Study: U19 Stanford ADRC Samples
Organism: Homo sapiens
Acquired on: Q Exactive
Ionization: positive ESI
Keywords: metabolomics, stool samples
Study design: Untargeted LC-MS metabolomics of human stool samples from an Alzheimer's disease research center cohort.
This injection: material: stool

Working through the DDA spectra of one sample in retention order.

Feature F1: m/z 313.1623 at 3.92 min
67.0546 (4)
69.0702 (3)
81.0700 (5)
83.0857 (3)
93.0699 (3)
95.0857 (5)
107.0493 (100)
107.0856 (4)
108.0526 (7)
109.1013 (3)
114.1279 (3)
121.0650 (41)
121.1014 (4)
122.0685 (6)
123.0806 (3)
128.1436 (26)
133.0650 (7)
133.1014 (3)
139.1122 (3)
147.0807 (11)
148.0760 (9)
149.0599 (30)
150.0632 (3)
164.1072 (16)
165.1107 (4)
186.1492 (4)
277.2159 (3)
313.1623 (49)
C14H26NaO6+; most likely C14H26O6 as [M+Na]+. No structure assigned. Another ion of the same compound would help confirm this. Estimated probability 0.90.
Peak assignments: 81.0700 C6H9+; 95.0857 C7H11+; 107.0493 C7H7O+; 121.0650 C8H9O+; 133.0650 C9H9O+; 147.0807 C10H11O+; 149.0599 C9H9O2+; 313.1623 C14H26NaO6+ precursor

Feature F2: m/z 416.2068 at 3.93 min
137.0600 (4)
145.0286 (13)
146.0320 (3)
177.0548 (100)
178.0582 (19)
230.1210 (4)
Not annotated.

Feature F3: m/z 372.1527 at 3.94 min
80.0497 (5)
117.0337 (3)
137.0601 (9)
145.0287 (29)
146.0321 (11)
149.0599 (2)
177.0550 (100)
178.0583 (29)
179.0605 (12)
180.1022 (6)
Unassigned.

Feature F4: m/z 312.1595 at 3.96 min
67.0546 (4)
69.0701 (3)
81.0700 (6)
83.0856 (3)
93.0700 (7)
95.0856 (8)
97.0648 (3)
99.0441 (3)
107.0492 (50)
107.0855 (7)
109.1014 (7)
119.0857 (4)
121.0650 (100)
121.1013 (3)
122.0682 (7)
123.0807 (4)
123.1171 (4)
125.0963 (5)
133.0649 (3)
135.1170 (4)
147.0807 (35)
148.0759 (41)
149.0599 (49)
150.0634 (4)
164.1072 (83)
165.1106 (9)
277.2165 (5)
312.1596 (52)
Ion formula C19H22NO3+; adduct and structure open. Estimated probability 0.99.
Peak assignments: 81.0700 C6H9+; 93.0700 C7H9+; 95.0856 C7H11+; 107.0492 C7H7O+; 107.0855 C8H11+; 109.1014 C8H13+; 119.0857 C9H11+; 121.0650 C8H9O+; 123.0807 C8H11O+; 125.0963 C8H13O+; 135.1170 C10H15+; 147.0807 C10H11O+; 148.0759 C9H10NO+; 149.0599 C9H9O2+; 164.1072 C10H14NO+; 312.1596 C19H22NO3+ precursor

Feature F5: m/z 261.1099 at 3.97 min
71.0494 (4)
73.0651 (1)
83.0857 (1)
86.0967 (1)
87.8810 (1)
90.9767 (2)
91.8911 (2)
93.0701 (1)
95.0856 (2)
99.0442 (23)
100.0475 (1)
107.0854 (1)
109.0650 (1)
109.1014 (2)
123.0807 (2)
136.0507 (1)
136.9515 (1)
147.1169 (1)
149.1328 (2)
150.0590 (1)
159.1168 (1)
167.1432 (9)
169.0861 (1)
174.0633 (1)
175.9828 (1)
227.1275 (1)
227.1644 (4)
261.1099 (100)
C13H18NaO4+; most likely C13H18O4 as [M+Na]+. No structure assigned. Likely class: Benzene and substituted derivatives. Another ion of the same compound would help confirm this. Estimated probability 0.91.
Peak assignments: 71.0494 C4H7O+; 95.0856 C7H11+; 99.0442 C5H7O2+; 107.0854 C8H11+; 109.1014 C8H13+; 123.0807 C8H11O+; 147.1169 C11H15+; 149.1328 C11H17+; 169.0861 C9H13O3+; 261.1099 C13H18NaO4+ precursor
